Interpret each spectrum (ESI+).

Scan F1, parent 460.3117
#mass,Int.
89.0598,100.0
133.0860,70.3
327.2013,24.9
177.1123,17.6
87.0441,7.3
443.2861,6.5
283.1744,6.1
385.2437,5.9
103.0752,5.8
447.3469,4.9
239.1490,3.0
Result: Likely formula C20H42O10 ([M+NH4]+, ion C20H46NO10+). Likely class: Organooxygen compounds. Estimated probability 0.98. Retention time: 4.7 min.
Chance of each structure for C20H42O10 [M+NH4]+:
- CC(O)COC(C)COCCOCCOCCOCCOCCOCCOCCO (in silico) (0.09)
- CC(CO)OCC(C)OCCOCCOCCOCCOCCOCCOCCO (in silico) (0.06)
- other (0.85)
Fragment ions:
- 87.0441 = C4H7O2+
- 89.0598 = C4H9O2+
- 103.0752 = C5H11O2+
- 133.0860 = C6H13O3+
- 177.1123 = C8H17O4+
- 283.1744 = C12H27O7+
- 327.2013 = C14H31O8+
- 385.2437 = C17H37O9+ loss of C3H9NO
- 443.2861 = C20H43O10+ loss of NH3

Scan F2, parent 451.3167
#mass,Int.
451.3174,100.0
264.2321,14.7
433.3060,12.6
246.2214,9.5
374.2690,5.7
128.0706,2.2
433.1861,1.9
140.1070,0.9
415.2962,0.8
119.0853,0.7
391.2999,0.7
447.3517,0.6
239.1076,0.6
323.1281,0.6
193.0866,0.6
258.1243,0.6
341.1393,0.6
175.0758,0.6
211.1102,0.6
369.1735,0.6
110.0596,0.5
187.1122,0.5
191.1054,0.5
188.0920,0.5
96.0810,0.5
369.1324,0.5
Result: Ion formula C25H43N2O5+; adduct and structure open. Estimated probability 0.98. Retention time: 5.1 min.
Fragment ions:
- 119.0853 = C9H11+
- 128.0706 = C6H10NO2+
- 140.1070 = C8H14NO+
- 193.0866 = C11H13O3+
- 239.1076 = C16H15O2+
- 246.2214 = C17H28N+
- 264.2321 = C17H30NO+
- 374.2690 = C23H36NO3+ loss of C2H7NO2
- 415.2962 = C25H39N2O3+ loss of 2 H2O
- 433.3060 = C25H41N2O4+ loss of H2O
- 451.3174 = C25H43N2O5+ (precursor)

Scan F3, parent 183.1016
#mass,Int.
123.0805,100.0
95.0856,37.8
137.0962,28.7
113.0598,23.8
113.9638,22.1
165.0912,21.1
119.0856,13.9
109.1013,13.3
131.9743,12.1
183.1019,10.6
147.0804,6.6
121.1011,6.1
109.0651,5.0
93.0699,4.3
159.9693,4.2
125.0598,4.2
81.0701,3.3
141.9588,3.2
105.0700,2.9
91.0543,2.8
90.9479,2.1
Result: Likely formula C10H14O3 ([M+H]+, ion C10H15O3+). Estimated probability 0.84. Retention time: 4.7 min.
Fragment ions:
- 93.0699 = C7H9+ loss of C3H6O3
- 95.0856 = C7H11+ loss of C3H4O3
- 109.0651 = C7H9O+ loss of C3H6O2
- 109.1013 = C8H13+ loss of C2H2O3
- 113.0598 = C6H9O2+ loss of C4H6O
- 119.0856 = C9H11+ loss of CH2O2 + H2O
- 121.1011 = C9H13+ loss of CH2O3
- 123.0805 = C8H11O+ loss of C2H4O2
- 125.0598 = C7H9O2+ loss of C3H6O
- 137.0962 = C9H13O+ loss of CH2O2
- 147.0804 = C10H11O+ loss of 2 H2O
- 165.0912 = C10H13O2+ loss of H2O
- 183.1019 = C10H15O3+ (precursor)

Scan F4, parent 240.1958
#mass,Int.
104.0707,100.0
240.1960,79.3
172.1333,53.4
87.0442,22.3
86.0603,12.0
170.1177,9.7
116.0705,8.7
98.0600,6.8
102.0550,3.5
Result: Likely formula C14H25NO2 ([M+H]+, ion C14H26NO2+). Estimated probability 0.93. Retention time: 4.9 min.
Chance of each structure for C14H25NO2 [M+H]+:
- CC(C)=CCN(CC=C(C)C)CCCC(=O)O (in silico) (0.11)
- other (0.89)
Fragment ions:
- 86.0603 = C4H8NO+
- 87.0442 = C4H7O2+
- 98.0600 = C5H8NO+
- 104.0707 = C4H10NO2+
- 116.0705 = C5H10NO2+
- 170.1177 = C9H16NO2+ loss of C5H10
- 172.1333 = C9H18NO2+ loss of C5H8
- 240.1960 = C14H26NO2+ (precursor)

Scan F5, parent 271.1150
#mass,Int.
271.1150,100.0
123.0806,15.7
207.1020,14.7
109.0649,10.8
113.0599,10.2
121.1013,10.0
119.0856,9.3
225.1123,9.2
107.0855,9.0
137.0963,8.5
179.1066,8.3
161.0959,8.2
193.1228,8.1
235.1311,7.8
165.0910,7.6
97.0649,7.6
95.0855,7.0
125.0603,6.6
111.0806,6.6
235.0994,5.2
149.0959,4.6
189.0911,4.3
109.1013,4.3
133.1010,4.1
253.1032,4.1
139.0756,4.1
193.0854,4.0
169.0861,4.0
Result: Ion formula C11H20NaO6+; adduct and structure open. This ion alone may not settle the call. Estimated probability 0.92. Retention time: 4.8 min.
Fragment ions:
- 95.0855 = C7H11+
- 97.0649 = C6H9O+
- 107.0855 = C8H11+
- 109.0649 = C7H9O+
- 109.1013 = C8H13+
- 111.0806 = C7H11O+
- 113.0599 = C6H9O2+
- 119.0856 = C9H11+
- 121.1013 = C9H13+
- 123.0806 = C8H11O+
- 125.0603 = C7H9O2+
- 133.1010 = C10H13+
- 137.0963 = C9H13O+
- 139.0756 = C8H11O2+
- 149.0959 = C10H13O+
- 165.0910 = C10H13O2+
- 169.0861 = C9H13O3+
- 179.1066 = C11H15O2+ loss of H5NaO4
- 193.0854 = C11H13O3+ loss of H7NaO3
- 271.1150 = C11H20NaO6+ (precursor)

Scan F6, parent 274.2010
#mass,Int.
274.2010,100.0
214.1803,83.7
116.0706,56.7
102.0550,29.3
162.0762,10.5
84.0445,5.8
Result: Ion formula C14H28NO4+; adduct and structure open. Likely class: Carboxylic acids and derivatives. Estimated probability 1.00. Retention time: 5.1 min.
Fragment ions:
- 84.0445 = C4H6NO+
- 102.0550 = C4H8NO2+
- 116.0706 = C5H10NO2+
- 162.0762 = C6H12NO4+
- 214.1803 = C12H24NO2+ loss of C2H4O2
- 274.2010 = C14H28NO4+ (precursor)

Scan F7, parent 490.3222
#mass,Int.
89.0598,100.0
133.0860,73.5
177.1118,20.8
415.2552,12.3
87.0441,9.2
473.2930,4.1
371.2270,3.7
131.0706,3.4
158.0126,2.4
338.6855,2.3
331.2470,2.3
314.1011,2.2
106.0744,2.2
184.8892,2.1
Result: Likely formula C21H44O11 ([M+NH4]+, ion C21H48NO11+). Likely class: Organooxygen compounds. Estimated probability 0.98. Retention time: 4.4 min.
Chance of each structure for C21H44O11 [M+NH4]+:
- COCCOCCOCCOCCOCCOCCOCCOCCOCCOCCO (0.30)
- OCCOCCOCCOCCOCCCOCCOCCOCCOCCOCCO (in silico) (0.03)
- CC(O)COCCOCCOCCOCCOCCOCCOCCOCCOCCO (0.03)
- other (0.64)
Fragment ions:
- 87.0441 = C4H7O2+
- 89.0598 = C4H9O2+
- 133.0860 = C6H13O3+
- 177.1118 = C8H17O4+
- 415.2552 = C18H39O10+ loss of C3H9NO

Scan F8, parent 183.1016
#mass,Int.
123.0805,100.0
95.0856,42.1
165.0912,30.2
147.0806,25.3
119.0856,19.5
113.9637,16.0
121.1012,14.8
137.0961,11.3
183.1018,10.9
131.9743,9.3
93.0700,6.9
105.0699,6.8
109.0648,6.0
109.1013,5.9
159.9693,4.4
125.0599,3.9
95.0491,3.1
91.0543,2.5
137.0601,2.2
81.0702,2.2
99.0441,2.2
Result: Likely formula C10H14O3 ([M+H]+, ion C10H15O3+). Estimated probability 0.89. Retention time: 4.3 min.
Fragment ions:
- 93.0700 = C7H9+ loss of C3H6O3
- 95.0856 = C7H11+ loss of C3H4O3
- 105.0699 = C8H9+ loss of C2H6O3
- 109.0648 = C7H9O+ loss of C3H6O2
- 109.1013 = C8H13+ loss of C2H2O3
- 119.0856 = C9H11+ loss of CH2O2 + H2O
- 121.1012 = C9H13+ loss of CH2O3
- 123.0805 = C8H11O+ loss of C2H4O2
- 137.0961 = C9H13O+ loss of CH2O2
- 147.0806 = C10H11O+ loss of 2 H2O
- 165.0912 = C10H13O2+ loss of H2O
- 183.1018 = C10H15O3+ (precursor)

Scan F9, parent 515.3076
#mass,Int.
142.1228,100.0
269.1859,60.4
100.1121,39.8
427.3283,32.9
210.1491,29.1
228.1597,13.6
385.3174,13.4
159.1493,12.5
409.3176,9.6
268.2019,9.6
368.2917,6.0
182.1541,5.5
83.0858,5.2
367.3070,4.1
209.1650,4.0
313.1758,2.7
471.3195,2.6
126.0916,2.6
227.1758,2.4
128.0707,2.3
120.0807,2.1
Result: Likely formula C24H42N4O8 ([M+H]+, ion C24H43N4O8+). Estimated probability 0.94. Retention time: 4.5 min.
Chance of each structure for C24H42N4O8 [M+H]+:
- O=C(O)CC(=O)NCCCCCCNC(=O)CCCCC(=O)NCCCCCCNC(=O)CC(=O)O (in silico) (0.18)
- other (0.82)
Fragment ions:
- 83.0858 = C6H11+
- 100.1121 = C6H14N+
- 142.1228 = C8H16NO+
- 159.1493 = C8H19N2O+
- 182.1541 = C11H20NO+
- 210.1491 = C12H20NO2+
- 228.1597 = C12H22NO3+
- 268.2019 = C14H26N3O2+
- 269.1859 = C14H25N2O3+
- 367.3070 = C20H39N4O2+
- 368.2917 = C20H38N3O3+
- 385.3174 = C20H41N4O3+
- 409.3176 = C22H41N4O3+
- 427.3283 = C22H43N4O4+ loss of C2O4

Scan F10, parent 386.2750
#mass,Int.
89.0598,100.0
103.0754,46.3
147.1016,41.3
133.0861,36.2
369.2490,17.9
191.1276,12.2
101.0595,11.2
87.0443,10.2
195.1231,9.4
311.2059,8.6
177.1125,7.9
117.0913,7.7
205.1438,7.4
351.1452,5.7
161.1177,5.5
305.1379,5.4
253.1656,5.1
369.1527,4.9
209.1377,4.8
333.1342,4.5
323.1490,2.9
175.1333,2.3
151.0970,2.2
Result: Likely formula C17H36O8 ([M+NH4]+, ion C17H40NO8+). Likely class: Organooxygen compounds. Estimated probability 0.94. Retention time: 4.7 min.
Fragment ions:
- 87.0443 = C4H7O2+
- 89.0598 = C4H9O2+
- 101.0595 = C5H9O2+
- 103.0754 = C5H11O2+
- 117.0913 = C6H13O2+
- 133.0861 = C6H13O3+
- 147.1016 = C7H15O3+
- 161.1177 = C8H17O3+
- 177.1125 = C8H17O4+
- 191.1276 = C9H19O4+
- 195.1231 = C8H19O5+
- 205.1438 = C10H21O4+
- 209.1377 = C9H21O5+
- 253.1656 = C11H25O6+
- 311.2059 = C14H31O7+ loss of C3H9NO
- 369.2490 = C17H37O8+ loss of NH3

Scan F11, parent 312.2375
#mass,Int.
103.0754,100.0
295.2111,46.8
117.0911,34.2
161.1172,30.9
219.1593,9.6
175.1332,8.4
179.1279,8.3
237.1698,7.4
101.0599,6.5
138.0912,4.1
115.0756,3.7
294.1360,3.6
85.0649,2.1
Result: Likely formula C14H30O6 ([M+NH4]+, ion C14H34NO6+). Likely class: Organooxygen compounds. Estimated probability 0.99. Retention time: 4.8 min.
Chance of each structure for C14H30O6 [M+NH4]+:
- OCCCOCCCOCCCOCCOCCCO (in silico) (0.10)
- OCCCOCCCOCCCOCCCOCCO (in silico) (0.03)
- other (0.87)
Fragment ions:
- 101.0599 = C5H9O2+
- 103.0754 = C5H11O2+
- 117.0911 = C6H13O2+
- 161.1172 = C8H17O3+
- 179.1279 = C8H19O4+
- 219.1593 = C11H23O4+ loss of C3H11NO2
- 237.1698 = C11H25O5+ loss of C3H9NO
- 295.2111 = C14H31O6+ loss of NH3

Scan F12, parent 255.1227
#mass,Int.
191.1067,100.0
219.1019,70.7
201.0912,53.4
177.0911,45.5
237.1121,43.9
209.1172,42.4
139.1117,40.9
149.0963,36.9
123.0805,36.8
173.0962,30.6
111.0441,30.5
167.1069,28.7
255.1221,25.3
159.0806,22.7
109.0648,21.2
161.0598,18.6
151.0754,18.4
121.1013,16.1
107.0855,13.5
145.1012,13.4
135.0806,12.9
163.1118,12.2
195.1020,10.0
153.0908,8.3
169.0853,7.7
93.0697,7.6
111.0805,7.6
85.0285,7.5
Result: Likely formula C13H18O5 ([M+H]+, ion C13H19O5+). Estimated probability 0.92. Retention time: 4.6 min.
Fragment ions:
- 85.0285 = C4H5O2+
- 93.0697 = C7H9+
- 107.0855 = C8H11+
- 109.0648 = C7H9O+
- 111.0441 = C6H7O2+
- 111.0805 = C7H11O+
- 121.1013 = C9H13+
- 123.0805 = C8H11O+
- 135.0806 = C9H11O+
- 139.1117 = C9H15O+
- 145.1012 = C11H13+
- 149.0963 = C10H13O+
- 151.0754 = C9H11O2+
- 153.0908 = C9H13O2+
- 159.0806 = C11H11O+ loss of C2H8O4
- 161.0598 = C10H9O2+ loss of C3H10O3
- 163.1118 = C11H15O+ loss of C2H4O4
- 167.1069 = C10H15O2+ loss of C3H4O3
- 169.0853 = C9H13O3+ loss of C4H6O2
- 173.0962 = C12H13O+ loss of CH6O4
- 177.0911 = C11H13O2+ loss of C2H6O3
- 191.1067 = C12H15O2+ loss of CH2O2 + H2O
- 195.1020 = C11H15O3+ loss of C2H4O2
- 201.0912 = C13H13O2+ loss of 3 H2O
- 209.1172 = C12H17O3+ loss of CH2O2
- 219.1019 = C13H15O3+ loss of 2 H2O
- 237.1121 = C13H17O4+ loss of H2O
- 255.1221 = C13H19O5+ (precursor)

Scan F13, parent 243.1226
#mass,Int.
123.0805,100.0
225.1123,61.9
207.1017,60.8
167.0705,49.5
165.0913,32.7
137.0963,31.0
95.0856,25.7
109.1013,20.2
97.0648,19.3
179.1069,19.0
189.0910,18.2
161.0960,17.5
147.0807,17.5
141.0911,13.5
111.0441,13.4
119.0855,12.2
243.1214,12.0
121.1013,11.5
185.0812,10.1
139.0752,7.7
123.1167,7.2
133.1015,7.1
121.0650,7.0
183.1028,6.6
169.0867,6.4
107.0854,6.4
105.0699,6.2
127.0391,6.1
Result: Likely formula C12H18O5 ([M+H]+, ion C12H19O5+). Estimated probability 0.75. Retention time: 4.9 min.
Fragment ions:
- 95.0856 = C7H11+
- 97.0648 = C6H9O+
- 105.0699 = C8H9+
- 107.0854 = C8H11+
- 109.1013 = C8H13+
- 111.0441 = C6H7O2+
- 119.0855 = C9H11+
- 121.0650 = C8H9O+
- 121.1013 = C9H13+
- 123.0805 = C8H11O+
- 123.1167 = C9H15+
- 127.0391 = C6H7O3+
- 133.1015 = C10H13+
- 137.0963 = C9H13O+
- 139.0752 = C8H11O2+
- 141.0911 = C8H13O2+
- 147.0807 = C10H11O+ loss of C2H8O4
- 161.0960 = C11H13O+ loss of CH6O4
- 165.0913 = C10H13O2+ loss of C2H6O3
- 167.0705 = C9H11O3+ loss of C3H8O2
- 169.0867 = C9H13O3+ loss of C3H6O2
- 179.1069 = C11H15O2+ loss of CH2O2 + H2O
- 185.0812 = C9H13O4+ loss of C3H6O
- 189.0910 = C12H13O2+ loss of 3 H2O
- 207.1017 = C12H15O3+ loss of 2 H2O
- 225.1123 = C12H17O4+ loss of H2O
- 243.1214 = C12H19O5+ (precursor)

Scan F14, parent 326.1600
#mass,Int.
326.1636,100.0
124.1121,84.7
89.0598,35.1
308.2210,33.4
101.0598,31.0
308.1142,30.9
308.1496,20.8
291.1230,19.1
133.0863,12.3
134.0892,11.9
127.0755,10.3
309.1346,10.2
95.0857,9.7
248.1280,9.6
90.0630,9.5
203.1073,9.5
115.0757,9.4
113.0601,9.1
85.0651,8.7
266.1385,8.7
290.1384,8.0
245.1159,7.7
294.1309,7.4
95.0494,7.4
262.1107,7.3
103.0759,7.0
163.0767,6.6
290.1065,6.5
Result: Ion formula C16H24NO6+; adduct and structure open. Estimated probability 0.99. Retention time: 4.4 min.
Fragment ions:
- 85.0651 = C5H9O+
- 89.0598 = C4H9O2+
- 95.0494 = C6H7O+
- 95.0857 = C7H11+
- 101.0598 = C5H9O2+
- 103.0759 = C5H11O2+
- 113.0601 = C6H9O2+
- 115.0757 = C6H11O2+
- 124.1121 = C8H14N+
- 127.0755 = C7H11O2+
- 133.0863 = C6H13O3+
- 203.1073 = C13H15O2+
- 248.1280 = C14H18NO3+ loss of C2H6O3
- 266.1385 = C14H20NO4+ loss of C2H4O2
- 290.1384 = C16H20NO4+ loss of 2 H2O
- 291.1230 = C16H19O5+ loss of H2O + NH3
- 308.1496 = C16H22NO5+ loss of H2O
- 326.1636 = C16H24NO6+ (precursor)

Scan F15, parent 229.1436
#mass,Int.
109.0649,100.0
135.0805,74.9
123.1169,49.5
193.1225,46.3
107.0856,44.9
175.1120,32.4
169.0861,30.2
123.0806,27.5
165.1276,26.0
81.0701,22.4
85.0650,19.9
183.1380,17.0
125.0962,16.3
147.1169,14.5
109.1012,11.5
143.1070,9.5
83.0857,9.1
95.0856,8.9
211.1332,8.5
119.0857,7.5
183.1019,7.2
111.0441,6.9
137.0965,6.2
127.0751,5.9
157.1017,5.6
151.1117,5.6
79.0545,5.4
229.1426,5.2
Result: Ion formula C12H21O4+; adduct and structure open. Estimated probability 1.00. Retention time: 5.2 min.
Fragment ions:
- 79.0545 = C6H7+
- 81.0701 = C6H9+
- 83.0857 = C6H11+
- 85.0650 = C5H9O+
- 95.0856 = C7H11+
- 107.0856 = C8H11+
- 109.0649 = C7H9O+
- 109.1012 = C8H13+
- 111.0441 = C6H7O2+
- 119.0857 = C9H11+
- 123.0806 = C8H11O+
- 123.1169 = C9H15+
- 125.0962 = C8H13O+
- 127.0751 = C7H11O2+
- 135.0805 = C9H11O+ loss of C3H10O3
- 137.0965 = C9H13O+ loss of C3H8O3
- 143.1070 = C8H15O2+ loss of C4H6O2
- 147.1169 = C11H15+ loss of CH6O4
- 151.1117 = C10H15O+ loss of C2H6O3
- 157.1017 = C12H13+ loss of H8O4
- 165.1276 = C11H17O+ loss of CH2O2 + H2O
- 169.0861 = C9H13O3+ loss of C3H8O
- 175.1120 = C12H15O+ loss of 3 H2O
- 183.1019 = C10H15O3+ loss of C2H6O
- 183.1380 = C11H19O2+ loss of CH2O2
- 193.1225 = C12H17O2+ loss of 2 H2O
- 211.1332 = C12H19O3+ loss of H2O
- 229.1426 = C12H21O4+ (precursor)

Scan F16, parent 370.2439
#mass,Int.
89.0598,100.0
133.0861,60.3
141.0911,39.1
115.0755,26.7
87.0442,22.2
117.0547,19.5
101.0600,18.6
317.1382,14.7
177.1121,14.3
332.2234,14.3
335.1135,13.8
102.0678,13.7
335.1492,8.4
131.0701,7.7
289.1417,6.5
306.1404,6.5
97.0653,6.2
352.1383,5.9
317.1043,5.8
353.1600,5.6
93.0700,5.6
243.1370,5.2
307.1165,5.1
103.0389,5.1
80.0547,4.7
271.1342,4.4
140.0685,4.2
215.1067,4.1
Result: Likely formula C16H32O8 ([M+NH4]+, ion C16H36NO8+). Estimated probability 0.94. Retention time: 4.9 min.
Fragment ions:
- 87.0442 = C4H7O2+
- 89.0598 = C4H9O2+
- 93.0700 = C7H9+
- 97.0653 = C6H9O+
- 101.0600 = C5H9O2+
- 103.0389 = C4H7O3+
- 115.0755 = C6H11O2+
- 117.0547 = C5H9O3+
- 131.0701 = C6H11O3+
- 133.0861 = C6H13O3+
- 141.0911 = C8H13O2+
- 177.1121 = C8H17O4+

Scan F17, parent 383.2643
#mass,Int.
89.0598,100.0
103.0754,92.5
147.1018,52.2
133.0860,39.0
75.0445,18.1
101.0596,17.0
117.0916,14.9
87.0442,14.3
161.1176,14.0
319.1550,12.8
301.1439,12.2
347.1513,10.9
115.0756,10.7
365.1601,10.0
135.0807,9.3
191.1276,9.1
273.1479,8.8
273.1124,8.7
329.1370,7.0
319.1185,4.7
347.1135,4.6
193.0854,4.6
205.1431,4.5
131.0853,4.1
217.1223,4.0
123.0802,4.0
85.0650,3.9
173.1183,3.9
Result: Likely formula C18H38O8 ([M+H]+, ion C18H39O8+). Likely class: Organooxygen compounds. Estimated probability 0.91. Retention time: 5.2 min.
Fragment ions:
- 75.0445 = C3H7O2+
- 87.0442 = C4H7O2+
- 89.0598 = C4H9O2+
- 101.0596 = C5H9O2+
- 103.0754 = C5H11O2+
- 115.0756 = C6H11O2+
- 117.0916 = C6H13O2+
- 131.0853 = C10H11+
- 133.0860 = C6H13O3+
- 135.0807 = C9H11O+
- 147.1018 = C7H15O3+
- 161.1176 = C8H17O3+
- 191.1276 = C9H19O4+
- 193.0854 = C11H13O3+
- 205.1431 = C10H21O4+

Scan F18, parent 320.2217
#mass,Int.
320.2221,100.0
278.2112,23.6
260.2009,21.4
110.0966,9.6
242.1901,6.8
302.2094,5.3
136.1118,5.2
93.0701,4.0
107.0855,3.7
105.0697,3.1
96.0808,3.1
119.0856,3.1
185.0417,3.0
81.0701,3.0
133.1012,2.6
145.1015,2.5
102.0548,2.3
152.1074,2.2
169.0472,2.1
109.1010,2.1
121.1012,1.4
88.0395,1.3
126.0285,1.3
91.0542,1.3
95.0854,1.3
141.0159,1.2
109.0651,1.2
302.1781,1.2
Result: Ion formula C19H30NO3+; adduct and structure open. Estimated probability 1.00. Retention time: 4.6 min.
Fragment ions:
- 81.0701 = C6H9+
- 88.0395 = C3H6NO2+
- 91.0542 = C7H7+
- 93.0701 = C7H9+
- 95.0854 = C7H11+
- 96.0808 = C6H10N+
- 102.0548 = C4H8NO2+
- 105.0697 = C8H9+
- 107.0855 = C8H11+
- 109.0651 = C7H9O+
- 109.1010 = C8H13+
- 110.0966 = C7H12N+
- 119.0856 = C9H11+
- 121.1012 = C9H13+
- 133.1012 = C10H13+
- 136.1118 = C9H14N+
- 145.1015 = C11H13+
- 152.1074 = C9H14NO+
- 242.1901 = C17H24N+ loss of C2H6O3
- 260.2009 = C17H26NO+ loss of C2H4O2
- 278.2112 = C17H28NO2+ loss of C2H2O
- 320.2221 = C19H30NO3+ (precursor)

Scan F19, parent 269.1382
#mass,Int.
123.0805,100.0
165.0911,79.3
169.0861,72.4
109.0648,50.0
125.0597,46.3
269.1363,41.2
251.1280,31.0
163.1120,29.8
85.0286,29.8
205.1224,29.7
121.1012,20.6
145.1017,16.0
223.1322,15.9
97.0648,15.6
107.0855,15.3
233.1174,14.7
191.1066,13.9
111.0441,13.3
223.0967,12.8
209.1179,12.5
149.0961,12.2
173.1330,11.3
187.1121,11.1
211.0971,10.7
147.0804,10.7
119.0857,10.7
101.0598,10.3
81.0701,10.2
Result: Ion formula C14H21O5+; adduct and structure open. Estimated probability 0.99. Retention time: 5.0 min.
Fragment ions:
- 81.0701 = C6H9+
- 85.0286 = C4H5O2+
- 97.0648 = C6H9O+
- 101.0598 = C5H9O2+
- 107.0855 = C8H11+
- 109.0648 = C7H9O+
- 111.0441 = C6H7O2+
- 119.0857 = C9H11+
- 121.1012 = C9H13+
- 123.0805 = C8H11O+
- 125.0597 = C7H9O2+
- 145.1017 = C11H13+
- 147.0804 = C10H11O+
- 149.0961 = C10H13O+
- 163.1120 = C11H15O+
- 165.0911 = C10H13O2+
- 169.0861 = C9H13O3+
- 173.1330 = C13H17+ loss of CH4O5
- 187.1121 = C13H15O+ loss of CH6O4
- 191.1066 = C12H15O2+ loss of C2H6O3
- 205.1224 = C13H17O2+ loss of CH2O2 + H2O
- 209.1179 = C12H17O3+ loss of C2H4O2
- 211.0971 = C11H15O4+ loss of C3H6O
- 223.0967 = C12H15O4+ loss of C2H6O
- 223.1322 = C13H19O3+ loss of CH2O2
- 233.1174 = C14H17O3+ loss of 2 H2O
- 251.1280 = C14H19O4+ loss of H2O
- 269.1363 = C14H21O5+ (precursor)

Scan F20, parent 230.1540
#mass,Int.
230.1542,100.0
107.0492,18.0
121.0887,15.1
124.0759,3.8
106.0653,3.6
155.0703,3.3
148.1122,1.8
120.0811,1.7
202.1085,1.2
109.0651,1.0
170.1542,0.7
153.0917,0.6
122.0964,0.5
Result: Likely formula C15H19NO ([M+H]+, ion C15H20NO+). Estimated probability 0.73. Retention time: 4.3 min.
Fragment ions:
- 106.0653 = C7H8N+
- 107.0492 = C7H7O+
- 109.0651 = C7H9O+
- 120.0811 = C8H10N+
- 121.0887 = C8H11N+•
- 124.0759 = C7H10NO+
- 148.1122 = C10H14N+ loss of C5H6O
- 230.1542 = C15H20NO+ (precursor)

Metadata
Sample origin: Pseudo-nitzschia subpacifica
Acquired on: Q-Exactive
This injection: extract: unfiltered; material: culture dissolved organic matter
Project: Pseudonitzschia Metabolomes
Repository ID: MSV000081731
